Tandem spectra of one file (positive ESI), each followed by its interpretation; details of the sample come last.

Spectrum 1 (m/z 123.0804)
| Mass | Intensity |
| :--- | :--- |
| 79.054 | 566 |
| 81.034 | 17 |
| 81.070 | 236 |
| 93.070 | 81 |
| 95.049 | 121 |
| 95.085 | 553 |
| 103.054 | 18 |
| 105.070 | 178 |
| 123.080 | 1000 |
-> Ion formula C8H11O+; adduct and structure open. Retention 139 s.
Peak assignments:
  79.054: C6H7+
  81.070: C6H9+
  93.070: C7H9+
  95.049: C6H7O+
  95.085: C7H11+
  105.070: C8H9+

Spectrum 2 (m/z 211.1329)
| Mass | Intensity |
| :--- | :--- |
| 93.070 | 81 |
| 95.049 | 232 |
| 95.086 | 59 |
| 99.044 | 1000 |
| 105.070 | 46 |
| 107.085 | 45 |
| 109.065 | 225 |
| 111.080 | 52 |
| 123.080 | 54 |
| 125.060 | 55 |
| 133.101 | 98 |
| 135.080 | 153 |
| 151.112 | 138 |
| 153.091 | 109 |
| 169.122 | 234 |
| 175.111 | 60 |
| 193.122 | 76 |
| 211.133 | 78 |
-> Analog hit: Dihydrojasmonic Acid | CCCCCC1C(=O)CCC1CC(=O)O | [M+H-H2O]+ | delta +15.9949 | +O. 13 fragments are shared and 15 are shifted. That gives C12H19O3+. The link is tentative. Retention 139 s.
Peak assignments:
  93.070: C7H9+
  95.049: C6H7O+
  95.086: C7H11+
  99.044: C5H7O2+
  105.070: C8H9+
  107.085: C8H11+
  109.065: C7H9O+
  111.080: C7H11O+
  125.060: C7H9O2+
  133.101: C10H13+
  151.112: C10H15O+
  153.091: C9H13O2+
  169.122: C10H17O2+
  175.111: C12H15O+
  193.122: C12H17O2+
  211.133: C12H19O3+ (precursor)

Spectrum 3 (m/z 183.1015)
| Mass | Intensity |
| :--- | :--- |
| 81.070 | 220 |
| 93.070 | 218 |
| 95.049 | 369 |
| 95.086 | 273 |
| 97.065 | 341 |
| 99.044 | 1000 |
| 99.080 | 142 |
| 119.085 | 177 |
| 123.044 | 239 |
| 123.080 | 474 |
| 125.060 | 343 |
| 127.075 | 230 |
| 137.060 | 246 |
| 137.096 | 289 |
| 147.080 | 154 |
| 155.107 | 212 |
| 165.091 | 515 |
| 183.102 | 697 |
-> Ion formula C10H15O3+; adduct and structure open. Retention 140 s.
Peak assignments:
  81.070: C6H9+
  93.070: C7H9+
  95.049: C6H7O+
  95.086: C7H11+
  97.065: C6H9O+
  99.044: C5H7O2+
  99.080: C6H11O+
  119.085: C9H11+
  123.044: C7H7O2+
  125.060: C7H9O2+
  127.075: C7H11O2+
  137.060: C8H9O2+
  137.096: C9H13O+
  147.080: C10H11O+
  155.107: C9H15O2+
  165.091: C10H13O2+
  183.102: C10H15O3+ (precursor)

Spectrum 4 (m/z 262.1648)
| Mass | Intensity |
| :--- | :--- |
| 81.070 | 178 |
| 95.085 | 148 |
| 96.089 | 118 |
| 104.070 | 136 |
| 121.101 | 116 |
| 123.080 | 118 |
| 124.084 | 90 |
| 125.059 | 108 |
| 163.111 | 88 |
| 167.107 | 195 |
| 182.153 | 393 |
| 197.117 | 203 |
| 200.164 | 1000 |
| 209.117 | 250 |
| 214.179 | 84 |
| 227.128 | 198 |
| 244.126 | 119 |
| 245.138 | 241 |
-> Ion formula C12H24NO5+; adduct and structure open. Retention 141 s.
Peak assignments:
  81.070: C6H9+
  95.085: C7H11+
  125.059: C7H9O2+
  163.111: C11H15O+
  167.107: C10H15O2+
  197.117: C11H17O3+
  200.164: C11H22NO2+
  209.117: C12H17O3+
  227.128: C12H19O4+
  245.138: C12H21O5+

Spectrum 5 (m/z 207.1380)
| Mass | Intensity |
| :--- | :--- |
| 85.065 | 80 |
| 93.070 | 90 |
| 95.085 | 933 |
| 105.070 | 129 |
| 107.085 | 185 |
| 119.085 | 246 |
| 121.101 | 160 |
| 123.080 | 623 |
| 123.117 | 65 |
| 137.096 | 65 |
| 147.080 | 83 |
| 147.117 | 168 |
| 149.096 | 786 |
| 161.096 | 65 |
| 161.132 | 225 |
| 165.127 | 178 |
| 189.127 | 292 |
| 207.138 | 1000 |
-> Ion formula C13H19O2+; adduct and structure open. Retention 141 s.
Peak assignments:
  85.065: C5H9O+
  93.070: C7H9+
  95.085: C7H11+
  105.070: C8H9+
  107.085: C8H11+
  119.085: C9H11+
  123.117: C9H15+
  137.096: C9H13O+
  147.080: C10H11O+
  147.117: C11H15+
  149.096: C10H13O+
  161.096: C11H13O+
  161.132: C12H17+
  165.127: C11H17O+
  189.127: C13H17O+
  207.138: C13H19O2+ (precursor)

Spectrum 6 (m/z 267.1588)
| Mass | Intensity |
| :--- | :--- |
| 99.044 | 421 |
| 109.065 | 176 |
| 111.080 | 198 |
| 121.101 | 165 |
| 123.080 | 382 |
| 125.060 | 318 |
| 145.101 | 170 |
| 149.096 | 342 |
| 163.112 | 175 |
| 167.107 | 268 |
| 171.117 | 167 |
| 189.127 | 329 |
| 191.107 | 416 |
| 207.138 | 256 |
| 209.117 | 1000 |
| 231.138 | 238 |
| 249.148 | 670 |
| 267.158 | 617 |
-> Ion formula C15H23O4+; adduct and structure open. Retention 141 s.
Peak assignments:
  99.044: C5H7O2+
  109.065: C7H9O+
  111.080: C7H11O+
  125.060: C7H9O2+
  145.101: C11H13+
  149.096: C10H13O+
  163.112: C11H15O+
  167.107: C10H15O2+
  171.117: C13H15+
  189.127: C13H17O+
  191.107: C12H15O2+
  207.138: C13H19O2+
  209.117: C12H17O3+
  231.138: C15H19O2+
  249.148: C15H21O3+
  267.158: C15H23O4+ (precursor)

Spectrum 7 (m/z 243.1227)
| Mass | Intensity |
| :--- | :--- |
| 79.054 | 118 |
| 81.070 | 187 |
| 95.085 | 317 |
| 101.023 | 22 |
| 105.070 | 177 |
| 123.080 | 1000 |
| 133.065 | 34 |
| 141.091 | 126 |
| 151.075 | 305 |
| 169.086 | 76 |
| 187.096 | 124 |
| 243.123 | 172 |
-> Ion formula C12H19O5+; adduct and structure open. Retention 142 s.
Peak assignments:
  79.054: C6H7+
  81.070: C6H9+
  95.085: C7H11+
  105.070: C8H9+
  141.091: C8H13O2+
  151.075: C9H11O2+
  169.086: C9H13O3+
  187.096: C9H15O4+
  243.123: C12H19O5+ (precursor)

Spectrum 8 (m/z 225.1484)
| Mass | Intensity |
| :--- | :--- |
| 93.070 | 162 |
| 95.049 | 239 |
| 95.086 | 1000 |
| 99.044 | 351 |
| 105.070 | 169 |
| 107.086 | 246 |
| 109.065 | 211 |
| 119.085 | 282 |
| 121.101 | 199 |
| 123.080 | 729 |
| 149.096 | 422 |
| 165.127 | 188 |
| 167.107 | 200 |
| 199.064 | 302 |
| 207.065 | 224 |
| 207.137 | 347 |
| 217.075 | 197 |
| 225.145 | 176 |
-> Ion C13H21O3+, likely [M+H]+ of C13H20O3; structure open. Retention 142 s.
Peak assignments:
  93.070: C7H9+
  95.049: C6H7O+
  95.086: C7H11+
  99.044: C5H7O2+
  105.070: C8H9+
  107.086: C8H11+
  109.065: C7H9O+
  119.085: C9H11+
  149.096: C10H13O+
  165.127: C11H17O+
  167.107: C10H15O2+

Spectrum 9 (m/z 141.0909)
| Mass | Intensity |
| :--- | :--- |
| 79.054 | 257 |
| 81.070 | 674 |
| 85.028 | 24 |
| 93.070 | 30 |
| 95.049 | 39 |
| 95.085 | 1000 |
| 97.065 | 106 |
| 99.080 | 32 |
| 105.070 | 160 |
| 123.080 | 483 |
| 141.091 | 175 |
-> Ion formula C8H13O2+; adduct and structure open. Retention 143 s.
Peak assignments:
  79.054: C6H7+
  81.070: C6H9+
  95.085: C7H11+
  97.065: C6H9O+
  105.070: C8H9+
  141.091: C8H13O2+ (precursor)

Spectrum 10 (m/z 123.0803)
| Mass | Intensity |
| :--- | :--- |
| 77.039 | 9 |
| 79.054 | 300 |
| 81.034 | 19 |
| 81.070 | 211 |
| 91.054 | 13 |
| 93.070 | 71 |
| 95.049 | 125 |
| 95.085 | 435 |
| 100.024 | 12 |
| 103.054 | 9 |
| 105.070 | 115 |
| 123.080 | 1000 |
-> Ion formula C8H11O+; adduct and structure open. Retention 144 s.
Peak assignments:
  79.054: C6H7+
  81.034: C5H5O+
  81.070: C6H9+
  93.070: C7H9+
  95.049: C6H7O+
  95.085: C7H11+
  105.070: C8H9+

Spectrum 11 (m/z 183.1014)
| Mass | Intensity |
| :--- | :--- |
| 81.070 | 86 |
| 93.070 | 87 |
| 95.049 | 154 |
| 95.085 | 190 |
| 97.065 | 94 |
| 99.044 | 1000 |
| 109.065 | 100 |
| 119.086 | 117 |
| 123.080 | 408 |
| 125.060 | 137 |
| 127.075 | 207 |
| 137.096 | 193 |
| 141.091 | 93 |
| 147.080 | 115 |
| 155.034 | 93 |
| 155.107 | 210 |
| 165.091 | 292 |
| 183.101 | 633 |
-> Ion formula C10H15O3+; adduct and structure open. Retention 146 s.
Peak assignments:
  81.070: C6H9+
  93.070: C7H9+
  95.049: C6H7O+
  95.085: C7H11+
  97.065: C6H9O+
  99.044: C5H7O2+
  109.065: C7H9O+
  119.086: C9H11+
  125.060: C7H9O2+
  127.075: C7H11O2+
  137.096: C9H13O+
  141.091: C8H13O2+
  147.080: C10H11O+
  155.107: C9H15O2+
  165.091: C10H13O2+
  183.101: C10H15O3+ (precursor)

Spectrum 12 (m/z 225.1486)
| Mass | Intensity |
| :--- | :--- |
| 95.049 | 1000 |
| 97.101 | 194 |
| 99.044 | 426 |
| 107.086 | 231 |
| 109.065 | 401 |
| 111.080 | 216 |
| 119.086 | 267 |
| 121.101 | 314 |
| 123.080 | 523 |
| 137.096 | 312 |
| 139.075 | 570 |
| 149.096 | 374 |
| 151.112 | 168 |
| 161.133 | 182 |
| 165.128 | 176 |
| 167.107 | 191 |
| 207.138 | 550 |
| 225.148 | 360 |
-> Ion C13H21O3+, likely [M+H]+ of C13H20O3; structure open. Retention 147 s.
Peak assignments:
  95.049: C6H7O+
  97.101: C7H13+
  99.044: C5H7O2+
  107.086: C8H11+
  109.065: C7H9O+
  111.080: C7H11O+
  119.086: C9H11+
  137.096: C9H13O+
  139.075: C8H11O2+
  149.096: C10H13O+
  151.112: C10H15O+
  161.133: C12H17+
  165.128: C11H17O+
  167.107: C10H15O2+
  207.138: C13H19O2+
  225.148: C13H21O3+ (precursor)

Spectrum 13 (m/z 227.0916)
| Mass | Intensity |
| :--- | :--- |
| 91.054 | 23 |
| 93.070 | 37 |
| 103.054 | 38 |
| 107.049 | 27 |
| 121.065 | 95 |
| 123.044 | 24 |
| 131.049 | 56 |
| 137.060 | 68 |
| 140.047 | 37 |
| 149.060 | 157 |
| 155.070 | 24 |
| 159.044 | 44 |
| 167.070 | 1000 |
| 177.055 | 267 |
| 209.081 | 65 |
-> Ion C11H15O5+, likely [M+H]+ of C11H14O5; structure open. Retention 148 s.
Peak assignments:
  121.065: C8H9O+
  131.049: C9H7O+
  137.060: C8H9O2+
  149.060: C9H9O2+
  159.044: C10H7O2+
  167.070: C9H11O3+
  177.055: C10H9O3+
  209.081: C11H13O4+

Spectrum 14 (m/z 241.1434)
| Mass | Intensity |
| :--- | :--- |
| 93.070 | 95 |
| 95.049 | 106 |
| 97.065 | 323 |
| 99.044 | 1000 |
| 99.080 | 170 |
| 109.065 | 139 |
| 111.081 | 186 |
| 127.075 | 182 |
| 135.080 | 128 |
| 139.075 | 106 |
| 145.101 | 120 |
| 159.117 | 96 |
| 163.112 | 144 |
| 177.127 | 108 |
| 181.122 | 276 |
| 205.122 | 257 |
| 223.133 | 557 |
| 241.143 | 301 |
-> Ion formula C13H21O4+; adduct and structure open. Retention 148 s.
Ranked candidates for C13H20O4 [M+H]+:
  tridecane-2,5,8,11-tetrone, CCC(=O)CCC(=O)CCC(=O)CCC(C)=O (0.10)
  tridecane-2,5,8,12-tetrone, CC(=O)CCCC(=O)CCC(=O)CCC(C)=O (0.06)
  tridecane-2,5,9,12-tetrone, CC(=O)CCC(=O)CCCC(=O)CCC(C)=O (0.06)
  not listed (0.78)
Peak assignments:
  93.070: C7H9+
  95.049: C6H7O+
  97.065: C6H9O+
  99.044: C5H7O2+
  99.080: C6H11O+
  109.065: C7H9O+
  111.081: C7H11O+
  127.075: C7H11O2+
  139.075: C8H11O2+
  145.101: C11H13+
  159.117: C12H15+
  163.112: C11H15O+
  177.127: C12H17O+
  181.122: C11H17O2+
  205.122: C13H17O2+
  223.133: C13H19O3+
  241.143: C13H21O4+ (precursor)

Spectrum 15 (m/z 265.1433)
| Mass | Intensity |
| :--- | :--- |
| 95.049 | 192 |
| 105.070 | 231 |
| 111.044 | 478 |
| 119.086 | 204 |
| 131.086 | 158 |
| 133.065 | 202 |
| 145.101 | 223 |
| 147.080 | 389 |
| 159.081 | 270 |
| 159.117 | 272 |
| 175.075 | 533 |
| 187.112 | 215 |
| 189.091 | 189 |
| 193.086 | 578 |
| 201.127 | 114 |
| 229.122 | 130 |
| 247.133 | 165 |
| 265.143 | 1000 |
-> Ion formula C15H21O4+; adduct and structure open. Retention 149 s.
Peak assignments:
  95.049: C6H7O+
  105.070: C8H9+
  111.044: C6H7O2+
  119.086: C9H11+
  131.086: C10H11+
  133.065: C9H9O+
  145.101: C11H13+
  147.080: C10H11O+
  159.081: C11H11O+
  159.117: C12H15+
  175.075: C11H11O2+
  187.112: C13H15O+
  189.091: C12H13O2+
  193.086: C11H13O3+
  201.127: C14H17O+
  229.122: C15H17O2+
  247.133: C15H19O3+
  265.143: C15H21O4+ (precursor)

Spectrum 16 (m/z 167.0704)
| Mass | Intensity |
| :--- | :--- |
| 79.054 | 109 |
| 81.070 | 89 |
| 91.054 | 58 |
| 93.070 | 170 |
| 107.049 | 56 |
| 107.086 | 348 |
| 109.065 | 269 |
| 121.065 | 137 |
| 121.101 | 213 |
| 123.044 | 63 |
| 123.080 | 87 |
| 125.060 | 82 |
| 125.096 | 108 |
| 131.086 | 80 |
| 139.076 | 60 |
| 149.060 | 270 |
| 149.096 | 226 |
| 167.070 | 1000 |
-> Ion formula C9H11O3+; adduct and structure open. Retention 149 s.
Peak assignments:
  79.054: C6H7+
  81.070: C6H9+
  91.054: C7H7+
  93.070: C7H9+
  107.049: C7H7O+
  109.065: C7H9O+
  121.065: C8H9O+
  123.044: C7H7O2+
  125.060: C7H9O2+
  139.076: C8H11O2+
  149.060: C9H9O2+
  167.070: C9H11O3+ (precursor)

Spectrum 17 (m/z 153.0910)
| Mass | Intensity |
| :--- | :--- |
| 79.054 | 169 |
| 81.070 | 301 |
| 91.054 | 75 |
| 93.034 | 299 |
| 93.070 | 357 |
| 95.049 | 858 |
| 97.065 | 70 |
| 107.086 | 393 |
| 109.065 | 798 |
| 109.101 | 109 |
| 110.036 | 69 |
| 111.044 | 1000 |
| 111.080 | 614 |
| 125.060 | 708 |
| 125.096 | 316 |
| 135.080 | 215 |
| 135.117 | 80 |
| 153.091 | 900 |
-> Ion formula C9H13O2+; adduct and structure open. Retention 152 s.
Peak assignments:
  79.054: C6H7+
  81.070: C6H9+
  91.054: C7H7+
  93.034: C6H5O+
  93.070: C7H9+
  95.049: C6H7O+
  97.065: C6H9O+
  107.086: C8H11+
  109.065: C7H9O+
  109.101: C8H13+
  111.044: C6H7O2+
  111.080: C7H11O+
  125.060: C7H9O2+
  153.091: C9H13O2+ (precursor)

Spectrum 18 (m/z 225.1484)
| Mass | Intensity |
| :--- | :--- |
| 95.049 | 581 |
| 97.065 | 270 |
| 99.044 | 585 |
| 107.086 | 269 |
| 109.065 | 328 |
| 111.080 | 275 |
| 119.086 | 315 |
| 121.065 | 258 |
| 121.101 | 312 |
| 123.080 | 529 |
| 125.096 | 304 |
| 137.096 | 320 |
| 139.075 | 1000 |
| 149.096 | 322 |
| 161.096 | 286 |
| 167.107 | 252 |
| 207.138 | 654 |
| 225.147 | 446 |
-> Ion C13H21O3+, likely [M+H]+ of C13H20O3; structure open. Retention 153 s.
Peak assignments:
  95.049: C6H7O+
  97.065: C6H9O+
  99.044: C5H7O2+
  107.086: C8H11+
  109.065: C7H9O+
  111.080: C7H11O+
  119.086: C9H11+
  121.065: C8H9O+
  137.096: C9H13O+
  139.075: C8H11O2+
  149.096: C10H13O+
  161.096: C11H13O+
  167.107: C10H15O2+
  207.138: C13H19O2+
  225.147: C13H21O3+ (precursor)

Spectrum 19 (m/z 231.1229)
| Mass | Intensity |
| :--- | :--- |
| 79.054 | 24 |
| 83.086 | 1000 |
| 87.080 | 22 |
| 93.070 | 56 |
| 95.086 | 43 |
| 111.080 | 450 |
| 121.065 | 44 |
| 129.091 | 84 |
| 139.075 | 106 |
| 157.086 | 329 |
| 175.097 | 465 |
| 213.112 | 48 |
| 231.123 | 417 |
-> Ion formula C11H19O5+; adduct and structure open. Retention 156 s.
Ranked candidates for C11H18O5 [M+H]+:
  8-(oxiran-2-ylmethoxy)-8-oxooctanoic acid, O=C(O)CCCCCCC(=O)OCC1CO1 (0.24)
  O=C1CCCCCCC(=O)OC(CO)CO1 (in silico) (0.03)
  not listed (0.73)
Peak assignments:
  83.086: C6H11+
  93.070: C7H9+
  95.086: C7H11+
  111.080: C7H11O+
  121.065: C8H9O+
  129.091: C7H13O2+
  139.075: C8H11O2+
  157.086: C8H13O3+
  175.097: C8H15O4+
  213.112: C11H17O4+
  231.123: C11H19O5+ (precursor)

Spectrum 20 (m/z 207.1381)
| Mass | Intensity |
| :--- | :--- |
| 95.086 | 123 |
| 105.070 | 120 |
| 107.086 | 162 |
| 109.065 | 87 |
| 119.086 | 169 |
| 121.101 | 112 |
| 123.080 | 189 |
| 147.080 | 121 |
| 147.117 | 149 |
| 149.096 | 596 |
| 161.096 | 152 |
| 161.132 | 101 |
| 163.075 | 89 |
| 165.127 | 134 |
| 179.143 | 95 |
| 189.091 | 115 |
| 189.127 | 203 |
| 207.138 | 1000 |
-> Ion formula C13H19O2+; adduct and structure open. Retention 157 s.
Peak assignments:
  95.086: C7H11+
  105.070: C8H9+
  107.086: C8H11+
  109.065: C7H9O+
  119.086: C9H11+
  147.080: C10H11O+
  147.117: C11H15+
  149.096: C10H13O+
  161.096: C11H13O+
  161.132: C12H17+
  163.075: C10H11O2+
  165.127: C11H17O+
  179.143: C12H19O+
  189.127: C13H17O+
  207.138: C13H19O2+ (precursor)

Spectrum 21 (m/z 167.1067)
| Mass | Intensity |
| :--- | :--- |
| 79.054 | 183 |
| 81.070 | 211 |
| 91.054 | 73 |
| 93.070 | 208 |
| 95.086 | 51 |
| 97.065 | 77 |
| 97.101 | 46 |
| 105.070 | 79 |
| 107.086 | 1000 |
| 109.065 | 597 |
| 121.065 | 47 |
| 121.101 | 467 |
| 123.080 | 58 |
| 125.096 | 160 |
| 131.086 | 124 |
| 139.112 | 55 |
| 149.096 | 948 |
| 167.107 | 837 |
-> Ion formula C10H15O2+; adduct and structure open. Retention 158 s.
Peak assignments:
  79.054: C6H7+
  81.070: C6H9+
  91.054: C7H7+
  93.070: C7H9+
  95.086: C7H11+
  97.065: C6H9O+
  97.101: C7H13+
  105.070: C8H9+
  107.086: C8H11+
  109.065: C7H9O+
  121.065: C8H9O+
  131.086: C10H11+
  139.112: C9H15O+
  149.096: C10H13O+
  167.107: C10H15O2+ (precursor)

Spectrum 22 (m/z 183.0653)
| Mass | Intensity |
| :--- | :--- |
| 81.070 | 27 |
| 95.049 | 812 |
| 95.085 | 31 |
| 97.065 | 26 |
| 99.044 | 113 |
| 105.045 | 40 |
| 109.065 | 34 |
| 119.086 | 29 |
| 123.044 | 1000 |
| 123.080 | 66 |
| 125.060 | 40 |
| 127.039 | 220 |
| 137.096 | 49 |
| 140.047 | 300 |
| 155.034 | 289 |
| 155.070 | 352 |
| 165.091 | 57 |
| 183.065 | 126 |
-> Ion C9H11O4+, likely [M+H]+ of C9H10O4; structure open. Retention 159 s.
Ranked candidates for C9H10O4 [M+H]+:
  Syringaldehyde, COc1cc(C=O)cc(OC)c1O (0.28)
  5-hydroxy-2,4-dimethoxybenzaldehyde, COc1cc(OC)c(C=O)cc1O (0.03)
  4-hydroxy-2,5-dimethoxybenzaldehyde, COc1cc(C=O)c(OC)cc1O (0.03)
  not listed (0.66)
Peak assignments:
  95.049: C6H7O+
  99.044: C5H7O2+
  123.044: C7H7O2+
  127.039: C6H7O3+
  140.047: C7H8O3+•
  155.034: C7H7O4+
  155.070: C8H11O3+
  183.065: C9H11O4+ (precursor)

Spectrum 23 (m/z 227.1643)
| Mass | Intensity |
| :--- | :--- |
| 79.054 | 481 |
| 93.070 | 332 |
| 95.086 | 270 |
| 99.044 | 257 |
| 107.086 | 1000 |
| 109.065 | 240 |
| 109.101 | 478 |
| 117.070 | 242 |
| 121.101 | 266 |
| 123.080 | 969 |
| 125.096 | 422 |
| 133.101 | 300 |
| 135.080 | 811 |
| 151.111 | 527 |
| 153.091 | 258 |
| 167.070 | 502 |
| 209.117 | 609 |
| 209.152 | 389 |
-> Ion C13H23O3+, likely [M+H]+ of C13H22O3; structure open. Retention 159 s.
Peak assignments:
  79.054: C6H7+
  93.070: C7H9+
  95.086: C7H11+
  99.044: C5H7O2+
  107.086: C8H11+
  109.065: C7H9O+
  109.101: C8H13+
  117.070: C9H9+
  133.101: C10H13+
  151.111: C10H15O+
  153.091: C9H13O2+

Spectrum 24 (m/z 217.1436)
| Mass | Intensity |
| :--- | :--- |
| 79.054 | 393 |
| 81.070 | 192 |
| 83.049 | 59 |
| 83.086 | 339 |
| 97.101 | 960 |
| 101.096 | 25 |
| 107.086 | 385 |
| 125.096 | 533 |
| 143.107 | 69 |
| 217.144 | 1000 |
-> Ion formula C11H21O4+; adduct and structure open. Retention 160 s.
Peak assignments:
  79.054: C6H7+
  81.070: C6H9+
  83.049: C5H7O+
  83.086: C6H11+
  97.101: C7H13+
  107.086: C8H11+
  143.107: C8H15O2+
  217.144: C11H21O4+ (precursor)

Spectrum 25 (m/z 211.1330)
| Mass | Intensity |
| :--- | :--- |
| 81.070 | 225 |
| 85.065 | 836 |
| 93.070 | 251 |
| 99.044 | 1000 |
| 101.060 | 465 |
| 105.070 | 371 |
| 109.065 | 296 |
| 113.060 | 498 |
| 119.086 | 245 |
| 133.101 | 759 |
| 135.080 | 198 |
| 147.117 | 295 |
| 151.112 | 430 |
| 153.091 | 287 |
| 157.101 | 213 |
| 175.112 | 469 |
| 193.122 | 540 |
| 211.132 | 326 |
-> Ion formula C12H19O3+; adduct and structure open. Retention 161 s.
Peak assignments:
  81.070: C6H9+
  85.065: C5H9O+
  93.070: C7H9+
  99.044: C5H7O2+
  101.060: C5H9O2+
  105.070: C8H9+
  109.065: C7H9O+
  113.060: C6H9O2+
  119.086: C9H11+
  133.101: C10H13+
  147.117: C11H15+
  151.112: C10H15O+
  153.091: C9H13O2+
  157.101: C12H13+
  175.112: C12H15O+
  193.122: C12H17O2+
  211.132: C12H19O3+ (precursor)

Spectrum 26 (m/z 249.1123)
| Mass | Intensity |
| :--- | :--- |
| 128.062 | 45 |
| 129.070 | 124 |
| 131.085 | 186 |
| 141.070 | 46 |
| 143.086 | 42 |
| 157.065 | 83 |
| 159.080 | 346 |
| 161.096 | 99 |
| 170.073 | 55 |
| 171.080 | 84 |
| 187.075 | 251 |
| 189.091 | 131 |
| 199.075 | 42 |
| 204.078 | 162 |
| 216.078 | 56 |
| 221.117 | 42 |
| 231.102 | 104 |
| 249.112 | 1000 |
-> Ion formula C14H17O4+; adduct and structure open. Retention 162 s.
Peak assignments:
  128.062: C10H8+•
  129.070: C10H9+
  131.085: C10H11+
  141.070: C11H9+
  143.086: C11H11+
  157.065: C11H9O+
  159.080: C11H11O+
  161.096: C11H13O+
  170.073: C12H10O+•
  171.080: C12H11O+
  187.075: C12H11O2+
  189.091: C12H13O2+
  199.075: C13H11O2+
  204.078: C12H12O3+•
  216.078: C13H12O3+•
  221.117: C13H17O3+
  231.102: C14H15O3+
  249.112: C14H17O4+ (precursor)

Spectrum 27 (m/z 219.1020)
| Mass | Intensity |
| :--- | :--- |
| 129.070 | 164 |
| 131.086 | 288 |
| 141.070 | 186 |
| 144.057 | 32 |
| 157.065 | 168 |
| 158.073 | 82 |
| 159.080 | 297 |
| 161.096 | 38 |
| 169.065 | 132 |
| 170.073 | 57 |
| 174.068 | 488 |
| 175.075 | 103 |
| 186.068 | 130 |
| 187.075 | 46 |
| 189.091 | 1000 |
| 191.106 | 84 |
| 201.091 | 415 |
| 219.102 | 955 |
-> Ion formula C13H15O3+; adduct and structure open. Retention 163 s.
Peak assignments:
  129.070: C10H9+
  131.086: C10H11+
  141.070: C11H9+
  157.065: C11H9O+
  159.080: C11H11O+
  169.065: C12H9O+
  174.068: C11H10O2+•
  175.075: C11H11O2+
  186.068: C12H10O2+•
  187.075: C12H11O2+
  189.091: C12H13O2+
  191.106: C12H15O2+
  201.091: C13H13O2+
  219.102: C13H15O3+ (precursor)

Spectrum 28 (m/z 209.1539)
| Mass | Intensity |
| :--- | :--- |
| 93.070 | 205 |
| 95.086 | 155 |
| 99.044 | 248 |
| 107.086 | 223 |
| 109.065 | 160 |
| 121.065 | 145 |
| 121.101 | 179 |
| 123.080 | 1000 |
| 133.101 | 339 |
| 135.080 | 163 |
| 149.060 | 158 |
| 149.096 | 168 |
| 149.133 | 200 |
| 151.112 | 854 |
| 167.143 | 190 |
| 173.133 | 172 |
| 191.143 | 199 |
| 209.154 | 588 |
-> Ion formula C13H21O2+; adduct and structure open. Retention 164 s.
Peak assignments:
  93.070: C7H9+
  95.086: C7H11+
  99.044: C5H7O2+
  107.086: C8H11+
  109.065: C7H9O+
  121.065: C8H9O+
  133.101: C10H13+
  149.096: C10H13O+
  149.133: C11H17+
  151.112: C10H15O+
  167.143: C11H19O+
  173.133: C13H17+
  191.143: C13H19O+
  209.154: C13H21O2+ (precursor)

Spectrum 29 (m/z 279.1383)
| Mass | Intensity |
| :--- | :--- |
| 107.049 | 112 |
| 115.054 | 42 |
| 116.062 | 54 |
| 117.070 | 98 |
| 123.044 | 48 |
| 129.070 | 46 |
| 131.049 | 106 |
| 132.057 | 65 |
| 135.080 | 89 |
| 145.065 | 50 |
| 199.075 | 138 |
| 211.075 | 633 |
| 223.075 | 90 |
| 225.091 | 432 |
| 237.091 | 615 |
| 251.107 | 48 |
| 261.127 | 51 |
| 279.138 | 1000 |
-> Ion formula C19H19O2+; adduct and structure open. Retention 164 s.
Peak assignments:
  107.049: C7H7O+
  115.054: C9H7+
  117.070: C9H9+
  123.044: C7H7O2+
  129.070: C10H9+
  131.049: C9H7O+
  132.057: C9H8O+•
  145.065: C10H9O+
  199.075: C13H11O2+
  211.075: C14H11O2+
  223.075: C15H11O2+
  225.091: C15H13O2+
  237.091: C16H13O2+
  251.107: C17H15O2+
  261.127: C19H17O+
  279.138: C19H19O2+ (precursor)

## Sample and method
Organism listed for the study: Homo sapiens
Acquired on: Q Exactive
Study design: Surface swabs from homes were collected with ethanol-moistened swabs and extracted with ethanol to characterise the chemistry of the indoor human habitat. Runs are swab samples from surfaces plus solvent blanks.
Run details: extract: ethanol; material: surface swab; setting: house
Title: Homechem LCMS data
